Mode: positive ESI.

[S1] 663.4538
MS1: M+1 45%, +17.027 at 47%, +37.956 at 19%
strong (>30%): 327.079 [C18H16O4P+] 383.142 [C22H24O4P+] 439.205 [C26H32O4P+] 495.268 [C30H40O4P+] 551.331 [C34H48O4P+] 607.394 [C38H56O4P+ (C4H8 lost)]
medium (5-30%): 57.070 [C4H9+] 663.455 [C42H64O4P+ precursor]
weak (<5%): 85.076 184.972 200.128 314.809 365.117 399.924 495.309 503.759 538.985 607.450 632.260
Interpretation: Ion formula C42H64O4P+; adduct and structure open. Likely class: Organic phosphoric acids and derivatives. Confidence 1.00. Retention 53 s. Energy setting: 35.

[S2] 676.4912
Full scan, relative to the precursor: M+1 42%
strong (>30%): 547.474 [C35H63O4+]
medium (5-30%): 67.055 [C5H7+] 69.070 [C5H9+] 81.070 [C6H9+] 83.086 [C6H11+] 95.086 [C7H11+] 97.102 [C7H13+] 121.102 [C9H13+] 135.117 [C10H15+]
weak (<5%): 55.055 79.055 93.070 [C7H9+] 107.086 109.102 123.118 169.027 [C4H10O5P+] 237.222 [C16H29O+]
Interpretation: Ion formula C36H71NO8P+; adduct and structure open. Likely class: Glycerophospholipids. Confidence 0.97. Retention 55 s. Energy setting: 35.

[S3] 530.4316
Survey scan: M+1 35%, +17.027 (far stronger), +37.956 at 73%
strong (>30%): 292.203 [C16H26N3O2+] 530.434 [C32H56N3O3+ precursor]
medium (5-30%): 208.145 [C11H18N3O+] 209.129 [C11H17N2O2+] 218.130 [C12H16N3O+] 512.423 [C32H54N3O2+ (H2O lost)]
weak (<5%): 57.070 [C4H9+] 84.081 102.092 119.086 [C9H11+] 123.117 125.072 [C6H9N2O+] 126.056 [C6H8NO2+] 133.102 [C10H13+] 191.119 202.108 219.114 274.193 [C16H24N3O+] 275.176 293.187 446.377 447.359 [C27H47N2O3+ (C5H9N lost)] 456.360 [C28H46N3O2+ (C4H10O lost)]
Interpretation: Precursor ion composition C32H56N3O3+; no structure assigned. Retention 62 s. Energy setting: 35.

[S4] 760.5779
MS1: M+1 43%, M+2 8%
strong (>30%): 89.060 [C4H9O2+] 133.086 [C6H13O3+] 547.474
medium (5-30%): 57.070 [C4H9+] 67.054 [C5H7+] 69.070 [C5H9+] 71.086 [C5H11+] 73.065 [C4H9O+] 81.070 [C6H9+] 83.086 [C6H11+] 85.102 [C6H13+] 87.045 [C4H7O2+] 95.086 [C7H11+] 97.102 [C7H13+] 111.117 [C8H15+] 116.071 117.091 [C6H13O2+] 121.102 [C9H13+] 177.113 [C8H17O4+] 210.978 285.280 [C18H37O2+] 329.306 [C20H41O3+] 547.333 [C24H51O13+] 743.556 [C38H79O13+ (NH3 lost)] 760.579 [C38H82NO13+ precursor]
weak (<5%): 70.065 79.055 93.070 [C7H9+] 107.086 [C8H11+] 109.102 131.071 135.117 221.139 236.150 [C10H22NO5+] 353.218 549.489
Interpretation: Ion C38H82NO13+, likely [M+NH4]+ of C38H78O13; structure open. Likely class: Organooxygen compounds. Confidence 0.94. Retention 71 s. Energy setting: 35.
Candidates for C38H78O13 [M+NH4]+, with the chance of each: 52% CCCCCCCCCCCCCCOCCOCCOCCOCCOCCOCCOCCOCCOCCOCCOCCOCCO; 48% not listed

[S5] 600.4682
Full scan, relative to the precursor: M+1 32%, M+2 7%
strong (>30%): 89.060 [C4H9O2+] 133.087 [C6H13O3+] 583.444 [C30H63O10+ (NH3 lost)]
medium (5-30%): 57.070 [C4H9+] 71.086 [C5H11+] 73.065 [C4H9O+] 84.081 85.102 [C6H13+] 87.044 [C4H7O2+] 102.092 111.117 [C8H15+] 117.091 [C6H13O2+] 123.117 [C9H15+] 177.113 [C8H17O4+] 216.124 [C10H18NO4+] 257.248 [C16H33O2+] 301.274 [C18H37O3+] 415.255 [C18H39O10+] 600.470 [C30H66NO10+ precursor]
weak (<5%): 59.061 83.086 95.068 97.102 [C7H13+] 185.080 208.936 221.138 265.166 310.950 369.793 385.272
Interpretation: Ion formula C30H66NO10+; adduct and structure open. Likely class: Organooxygen compounds. Confidence 1.00. Retention 71 s. Energy setting: 35.

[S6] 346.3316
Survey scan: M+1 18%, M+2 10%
strong (>30%): 91.055 [C7H7+] 284.296 [C18H38NO+ (C2H6O2 lost)] 346.333 [C20H44NO3+ precursor]
medium (5-30%): 58.066 [C3H8N+] 70.066 [C4H8N+] 88.076 [C4H10NO+] 102.092 [C5H12NO+] 254.285 [C17H36N+ (C3H8O3 lost)]
weak (<5%): 57.070 [C4H9+] 71.086 [C5H11+] 71.996 72.081 74.990 81.070 114.076 142.975 203.225 211.206 307.793 328.323 [C20H42NO2+ (H2O lost)] 341.390
Interpretation: Ion formula C20H44NO3+; adduct and structure open. Likely class: Organonitrogen compounds. Confidence 0.99. Retention 84 s. Energy setting: 35.

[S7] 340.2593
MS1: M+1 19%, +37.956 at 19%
strong (>30%): 96.081 [C6H10N+] 114.092 [C6H12NO+] 209.166 [C12H21N2O+] 322.250 [C18H32N3O2+ (H2O lost)] 340.261 [C18H34N3O3+ precursor]
medium (5-30%): 69.070 [C5H9+] 79.055 [C6H7+] 113.108 [C6H13N2+] 226.192 [C12H24N3O+] 227.176 [C12H23N2O2+]
weak (<5%): 97.065 228.160
Interpretation: Ion formula C18H34N3O3+; adduct and structure open. Likely class: Lactams. Confidence 0.99. Retention 85 s. Energy setting: 35.

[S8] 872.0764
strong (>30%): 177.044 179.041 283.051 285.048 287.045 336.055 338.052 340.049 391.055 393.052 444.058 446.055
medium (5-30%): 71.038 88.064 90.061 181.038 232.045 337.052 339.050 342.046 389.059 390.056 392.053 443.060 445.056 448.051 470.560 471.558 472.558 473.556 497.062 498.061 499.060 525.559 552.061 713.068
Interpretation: Unassigned. Retention 149 s. Energy setting: 35.

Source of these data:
Sample origin: Vibrio cholerae
MS platform: Thermo Fusion Orbitrap
Study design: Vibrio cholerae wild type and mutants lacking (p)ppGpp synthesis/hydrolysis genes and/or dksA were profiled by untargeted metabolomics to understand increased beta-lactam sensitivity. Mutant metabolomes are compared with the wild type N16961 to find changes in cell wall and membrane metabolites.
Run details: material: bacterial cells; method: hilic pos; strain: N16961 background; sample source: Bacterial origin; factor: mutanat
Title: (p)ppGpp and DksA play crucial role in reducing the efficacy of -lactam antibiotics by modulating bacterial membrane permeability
